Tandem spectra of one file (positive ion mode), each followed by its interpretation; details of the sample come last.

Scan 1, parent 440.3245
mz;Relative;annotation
81.070;3;
97.065;17;C6H9O+
113.060;13;C6H9O2+
114.063;2;
115.075;100;C6H11O2+
117.091;41;C6H13O2+
120.081;2;
133.101;2;
160.098;2;
173.118;5;C9H17O3+
175.133;20;C9H19O3+
176.818;2;
231.159;8;C12H23O4+
233.174;4;
281.302;10;
298.313;3;
299.314;22;
380.935;2;
397.292;3;
Assignment: C21H46NO8+; most likely C21H42O8 as [M+NH4]+. No structure assigned. Confidence 0.95. RT = 8.8 min.
Candidates for C21H42O8 [M+NH4]+, with the chance of each: CC(O)COC(C)COC(C)COC(C)COC(C)COC(C)COCC1CO1 (in silico) 0.13; none of these 0.87

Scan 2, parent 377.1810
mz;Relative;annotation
83.049;89;C5H7O+
87.044;100;C4H7O2+
101.059;41;C5H9O2+
105.054;31;C4H9O3+
115.068;4;
125.096;5;C8H13O+
155.070;45;C8H11O3+
169.086;17;C9H13O3+
173.081;32;C8H13O4+
173.093;4;
191.091;21;C8H15O5+
227.201;5;C14H27O2+
309.265;4;
358.083;4;
359.182;8;
Assignment: Composition C17H29O9+; not identified further. This ion alone may not settle the call. Confidence 0.91. RT = 8.9 min

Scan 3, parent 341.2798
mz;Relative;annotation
81.070;5;C6H9+
83.086;21;C6H11+
95.085;9;C7H11+
97.065;5;C6H9O+
97.101;22;C7H13+
98.060;4;C5H8NO+
107.085;9;C8H11+
109.101;11;C8H13+
111.117;11;C8H15+
115.087;62;C5H11N2O+
116.070;4;C5H10NO2+
121.101;13;C9H13+
135.116;5;C10H15+
208.206;4;C14H26N+
209.189;31;C14H25O+
267.122;4;
277.263;28;C18H33N2+
281.258;14;C17H33N2O+
305.258;77;C19H33N2O+
323.269;100;C19H35N2O2+
324.253;21;C19H34NO3+
341.279;12;precursor
Assignment: C19H37N2O3+; most likely C19H36N2O3 as [M+H]+. No structure assigned. Likely class: Carboxylic acids and derivatives. Confidence 0.85. RT = 8.9 min

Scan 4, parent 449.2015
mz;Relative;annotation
87.044;71;C4H7O2+
105.055;17;C4H9O3+
155.070;100;C8H11O3+
173.081;32;C8H13O4+
191.091;20;C8H15O5+
241.107;8;C12H17O5+
259.117;18;C12H19O6+
277.128;7;C12H21O7+
447.347;4;
Assignment: Composition C20H33O11+; not identified further. Confidence 1.00. RT = 9.0 min

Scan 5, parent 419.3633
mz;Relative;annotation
81.070;2;
83.086;4;
91.054;5;C7H7+
95.085;4;
105.070;72;C8H9+
117.070;30;C9H9+
120.081;4;
122.096;5;C8H12N+
131.085;34;C10H11+
143.085;5;C11H11+
145.101;11;C11H13+
157.102;4;
159.117;4;
173.132;2;
201.162;7;
219.174;13;C15H23O+
355.300;16;C25H39O+
367.300;6;
377.176;2;
384.326;100;C26H42NO+
401.354;28;C26H45N2O+
419.364;5;precursor
Assignment: C26H47N2O2+; most likely C26H46N2O2 as [M+H]+. No structure assigned. Confidence 0.85. RT = 9.0 min

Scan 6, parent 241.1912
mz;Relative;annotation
81.070;38;C6H9+
83.086;10;C6H11+
85.065;12;C5H9O+
93.070;5;C7H9+
95.086;100;C7H11+
97.065;11;C6H9O+
97.101;6;C7H13+
105.070;6;C8H9+
109.101;25;C8H13+
119.085;11;C9H11+
121.101;7;C9H13+
133.101;13;C10H13+
135.117;9;
137.132;9;
151.148;10;
161.133;54;C12H17+
179.143;37;C12H19O+
197.154;21;C12H21O2+
214.180;58;C12H24NO2+
215.164;18;
224.164;6;C13H22NO2+
241.192;13;precursor
Assignment: Level 3: related to the [M]+ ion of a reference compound, C[N+]12CCCCC1C(COC(=O)CCN)CCC2, with -CH2 (-14.0157 Da). That gives C13H25N2O2+. Most simply one CH2 fewer (demethylated form or lower homolog), position undetermined. Treat the relationship as a lead only. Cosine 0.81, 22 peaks. RT = 9.0 min

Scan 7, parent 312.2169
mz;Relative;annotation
81.070;29;C6H9+
93.070;20;C7H9+
95.085;33;C7H11+
109.101;23;C8H13+
121.101;44;C9H13+
127.112;78;C8H15O+
133.101;35;C10H13+
135.117;28;C10H15+
155.143;50;C10H19O+
161.096;21;C11H13O+
165.091;31;C10H13O2+
213.164;27;C16H21+
223.149;23;C17H19+
231.174;38;C16H23O+
241.159;35;C17H21O+
249.185;24;C16H25O2+
259.169;98;C17H23O2+
271.282;24;
276.195;21;C17H26NO2+
277.179;100;C17H25O3+
295.190;47;C17H27O4+
312.219;19;precursor
Assignment: Composition C17H30NO4+; not identified further. Confidence 0.99. RT = 9.1 min

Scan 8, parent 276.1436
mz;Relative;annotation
87.044;57;C4H7O2+
141.164;3;
155.070;100;C8H11O3+
173.081;15;C8H13O4+
259.117;3;
Assignment: Composition C12H22NO6+; not identified further. Confidence 1.00. RT = 9.1 min

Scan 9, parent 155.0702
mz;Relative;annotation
79.054;4;
81.033;3;
81.070;10;C6H9+
85.028;33;C4H5O2+
90.948;12;
91.054;9;C7H7+
93.070;20;C7H9+
95.049;12;C6H7O+
95.085;100;
99.044;8;C5H7O2+
99.080;20;C6H11O+
101.060;4;
108.958;3;
109.065;5;C7H9O+
109.101;54;
113.060;6;C6H9O2+
113.964;58;
114.091;5;
119.086;13;
127.112;11;
131.974;32;
137.096;12;
Assignment: Composition C8H11O3+; not identified further. Confidence 0.95. RT = 9.1 min

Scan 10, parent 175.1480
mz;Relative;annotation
81.070;14;C6H9+
87.044;5;
91.054;4;C7H7+
92.950;3;
93.070;3;C7H9+
95.086;6;C7H11+
105.070;10;C8H9+
107.085;6;C8H11+
119.086;73;C9H11+
133.101;28;C10H13+
147.081;3;
147.117;23;C11H15+
151.940;4;
175.148;100;precursor
Assignment: Composition C13H19+; not identified further. Confidence 1.00. RT = 9.1 min.
Candidates for C13H20O [M+H-H2O]+, with the chance of each: 2,5,5-trimethyl-1,3,6,7-tetrahydronaphthalen-2-ol, CC1(O)CC=C2C(=CCCC2(C)C)C1 0.12; CC1=CC2=CC(O)CC(C)(C)C2CC1 (in silico) 0.03; none of these 0.85

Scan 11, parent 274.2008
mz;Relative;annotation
81.070;25;C6H9+
83.086;32;C6H11+
88.076;12;
95.085;53;C7H11+
97.065;7;C6H9O+
97.101;19;C7H13+
106.086;7;
107.085;12;C8H11+
109.101;53;C8H13+
119.086;16;C9H11+
133.101;20;C10H13+
137.096;12;C9H13O+
147.117;13;C11H15+
151.148;15;C11H19+
175.148;100;C13H19+
193.159;66;C13H21O+
194.941;7;
211.169;49;C13H23O2+
212.951;13;
228.196;53;C13H26NO2+
229.180;48;C13H25O3+
256.264;15;
Assignment: Composition C14H28NO4+; not identified further. Confidence 1.00. RT = 9.2 min

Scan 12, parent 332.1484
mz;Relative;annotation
105.033;10;C7H5O+
149.060;100;C9H9O2+
Assignment: Composition C18H22NO5+; not identified further. Confidence 0.97. RT = 9.2 min.
Candidates for C18H18O5 [M+NH4]+, with the chance of each: Diethylene glycol dibenzoate, O=C(OCCOCCOC(=O)c1ccccc1)c1ccccc1 0.13; none of these 0.87

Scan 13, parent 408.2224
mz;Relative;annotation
83.049;100;C5H7O+
87.044;31;C4H7O2+
97.065;9;C6H9O+
101.060;66;C5H9O2+
105.055;11;C4H9O3+
115.075;10;C6H11O2+
119.070;3;
155.070;15;C8H11O3+
169.086;30;C9H13O3+
173.081;15;C8H13O4+
183.102;8;C10H15O3+
187.096;20;C9H15O4+
201.113;4;C10H17O4+
205.107;9;C9H17O5+
269.137;2;
287.148;12;C14H23O6+
Assignment: C18H34NO9+; most likely C18H30O9 as [M+NH4]+. No structure assigned. Likely class: Carboxylic acids and derivatives. Confidence 0.98. RT = 9.2 min

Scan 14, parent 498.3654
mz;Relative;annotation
80.024;3;
97.065;17;C6H9O+
115.075;100;C6H11O2+
117.091;45;C6H13O2+
133.905;3;
175.133;22;C9H19O3+
200.816;3;
219.174;6;C15H23O+
233.174;6;C12H25O4+
Assignment: C24H52NO9+; most likely C24H48O9 as [M+NH4]+. No structure assigned. Confidence 0.92. RT = 9.3 min

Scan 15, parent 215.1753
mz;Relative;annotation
81.070;4;C6H9+
82.073;2;
95.085;8;C7H11+
96.089;5;
97.065;1;
99.055;2;
109.101;1;
128.143;50;C8H18N+
154.123;4;C9H16NO+
154.159;4;C10H20N+
162.136;4;
171.149;9;C9H19N2O+
180.147;3;
197.165;20;C11H21N2O+
215.175;100;precursor
Assignment: C11H23N2O2+; most likely C11H22N2O2 as [M+H]+. No structure assigned. Confidence 0.74. RT = 9.3 min

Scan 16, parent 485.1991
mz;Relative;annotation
127.036;2;C4H8NaO3+
187.075;2;C12H11O2+
189.054;1;
195.063;14;C8H12NaO4+
205.085;1;
207.065;1;
209.079;16;C9H14NaO4+
213.073;15;C8H14NaO5+
227.089;4;C9H16NaO5+
281.099;10;C12H18NaO6+
295.115;33;C13H20NaO6+
299.110;13;C12H20NaO7+
313.125;15;C13H22NaO7+
381.152;17;
385.147;2;C16H26NaO9+
399.163;12;C17H28NaO9+
485.199;100;precursor
Assignment: C21H34NaO11+; most likely C21H34O11 as [M+Na]+. No structure assigned. Confidence 1.00. RT = 9.3 min.
Candidates for C21H34O11 [M+Na]+, with the chance of each: COC(=O)CC(C)OC(=O)CC(C)OC(=O)CC(C)OC(=O)CC(C)OC(=O)CC(C)O (in silico) 0.20; none of these 0.80

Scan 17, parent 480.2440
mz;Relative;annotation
83.049;99;C5H7O+
87.044;68;C4H7O2+
101.060;41;C5H9O2+
105.055;17;C4H9O3+
155.070;100;C8H11O3+
169.086;50;C9H13O3+
173.081;39;C8H13O4+
187.097;17;C9H15O4+
191.092;21;C8H15O5+
205.107;3;
241.106;5;C12H17O5+
255.123;10;C13H19O5+
259.118;20;C12H19O6+
273.132;23;C13H21O6+
277.127;12;C12H21O7+
291.144;12;C13H23O7+
359.171;6;C17H27O8+
377.180;6;C17H29O9+
447.346;5;
Assignment: C21H38NO11+; most likely C21H34O11 as [M+NH4]+. No structure assigned. Likely class: Carboxylic acids and derivatives. Confidence 1.00. RT = 9.3 min

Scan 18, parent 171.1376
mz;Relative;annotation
79.054;14;C6H7+
81.070;26;C6H9+
83.049;8;C5H7O+
83.086;33;C6H11+
85.065;3;
88.953;21;
89.071;18;
93.070;45;C7H9+
95.085;34;C7H11+
97.065;47;C6H9O+
97.101;3;
99.080;2;
101.060;3;
106.963;4;
107.085;48;C8H11+
109.101;19;C8H13+
111.080;17;C7H11O+
111.117;18;C8H15+
115.075;4;C6H11O2+
124.974;2;
135.117;100;C10H15+
153.127;51;C10H17O+
Assignment: C10H19O2+; most likely C10H18O2 as [M+H]+. No structure assigned. Confidence 0.96. RT = 9.3 min.
Candidates for C10H18O2 [M+H]+, with the chance of each: 3-propan-2-ylheptane-2,6-dione, CC(=O)CCC(C(C)=O)C(C)C 0.21; delta-Decalactone, CCCCCC1CCCC(=O)O1 0.08; decane-2,9-dione, CC(=O)CCCCCCC(C)=O 0.04; none of these 0.67

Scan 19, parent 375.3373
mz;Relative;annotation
157.170;52;C9H21N2+
203.143;5;C14H19O+
219.174;100;C15H23O+
358.310;3;
375.337;28;precursor
Assignment: C24H43N2O+; most likely C24H42N2O as [M+H]+. No structure assigned. Likely class: Benzene and substituted derivatives. Confidence 0.98. RT = 9.3 min.
Candidates for C24H42N2O [M+H]+, with the chance of each: CC1(C)CC(NCc2cc(C(C)(C)C)c(O)c(C(C)(C)C)c2)CC(C)(C)N1 0.12; CN(C)C1CCCCC1N(C)Cc1cc(C(C)(C)C)cc(C(C)(C)C)c1O 0.04; CC(C)(C)c1cc(CN2C(C)(C)CC(N)CC2(C)C)cc(C(C)(C)C)c1O (in silico) 0.03; none of these 0.81

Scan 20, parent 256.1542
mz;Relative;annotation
83.086;4;
84.960;19;
89.060;27;C4H9O2+
95.085;6;C7H11+
105.034;38;C7H5O+
117.091;7;C6H13O2+
133.086;17;C6H13O3+
141.092;5;C8H13O2+
158.060;4;C10H8NO+
158.927;12;
163.075;100;C10H11O2+
172.076;15;C11H10NO+
176.938;17;
198.014;6;
204.933;21;
214.918;4;
222.943;12;
232.928;43;
238.185;4;
239.128;5;C13H19O4+
239.149;20;
250.938;30;
Assignment: C13H22NO4+; most likely C13H18O4 as [M+NH4]+. No structure assigned. Likely class: Benzene and substituted derivatives. Confidence 0.96. RT = 9.4 min.
Candidates for C13H18O4 [M+NH4]+, with the chance of each: 1-(2-hydroxypropoxy)propan-2-yl benzoate, CC(O)COCC(C)OC(=O)c1ccccc1 0.04; 2-(2-hydroxypropoxy)propyl benzoate, CC(O)COC(C)COC(=O)c1ccccc1 0.04; 1-(1-hydroxypropan-2-yloxy)propan-2-yl benzoate, CC(CO)OCC(C)OC(=O)c1ccccc1 0.04; none of these 0.88

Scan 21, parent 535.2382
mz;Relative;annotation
87.044;40;C4H7O2+
105.055;6;C4H9O3+
155.070;100;C8H11O3+
173.081;20;C8H13O4+
191.091;11;C8H15O5+
241.106;8;C12H17O5+
259.117;18;C12H19O6+
277.128;6;C12H21O7+
345.155;4;
Assignment: Composition C24H39O13+; not identified further. Confidence 1.00. RT = 9.4 min

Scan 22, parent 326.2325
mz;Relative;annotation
81.070;24;C6H9+
93.070;20;C7H9+
95.085;18;C7H11+
121.101;26;C9H13+
131.086;15;C10H11+
133.101;23;C10H13+
135.117;23;C10H15+
145.101;20;C11H13+
147.117;28;C11H15+
159.117;15;C12H15+
161.096;17;C11H13O+
171.117;21;C13H15+
175.112;29;C12H15O+
211.097;56;C11H15O4+
227.179;20;C17H23+
237.164;23;C18H21+
255.174;53;C18H23O+
263.200;15;C17H27O2+
272.201;38;C18H26NO+
273.185;100;C18H25O2+
290.211;50;C18H28NO2+
291.195;37;C18H27O3+
Assignment: Composition C18H32NO4+; not identified further. Confidence 0.99. RT = 9.4 min

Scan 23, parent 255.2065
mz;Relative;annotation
81.070;36;C6H9+
83.049;10;C5H7O+
83.086;37;C6H11+
93.070;10;C7H9+
95.086;100;C7H11+
97.101;27;C7H13+
109.101;84;C8H13+
111.080;10;C7H11O+
119.086;15;C9H11+
123.117;13;C9H15+
133.101;16;C10H13+
137.096;8;C9H13O+
147.117;12;C11H15+
149.133;7;C11H17+
151.148;11;C11H19+
165.164;8;C12H21+
175.148;80;C13H19+
193.159;45;C13H21O+
211.169;21;C13H23O2+
228.196;78;C13H26NO2+
229.180;9;
255.207;19;precursor
Assignment: Composition C14H27N2O2+; not identified further. Confidence 0.95. RT = 9.5 min

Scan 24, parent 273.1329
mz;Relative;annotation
83.049;100;C5H7O+
87.044;27;C4H7O2+
101.060;41;C5H9O2+
141.164;2;
155.070;9;C8H11O3+
169.086;6;C9H13O3+
Assignment: C13H21O6+; most likely C13H20O6 as [M+H]+. No structure assigned. Confidence 0.83. RT = 9.5 min.
Candidates for C13H20O6 [M+H]+, with the chance of each: CC1CCC(=O)OC(C)CC(=O)OC(C)CC(=O)O1 (in silico) 0.16; CCC1CC(=O)OC(C)CC(=O)OC(C)CC(=O)O1 0.08; none of these 0.76

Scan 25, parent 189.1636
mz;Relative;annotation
79.054;2;C6H7+
81.070;17;C6H9+
83.086;2;C6H11+
91.054;5;C7H7+
93.070;5;C7H9+
95.085;47;C7H11+
97.101;2;C7H13+
105.070;15;C8H9+
107.085;22;C8H11+
109.101;12;C8H13+
119.085;48;C9H11+
121.101;8;C9H13+
131.085;1;
133.101;52;C10H13+
145.101;2;
147.117;29;C11H15+
160.125;1;
161.132;9;C12H17+
165.021;4;
189.164;100;precursor
Assignment: Composition C14H21+; not identified further. Confidence 1.00. RT = 9.5 min
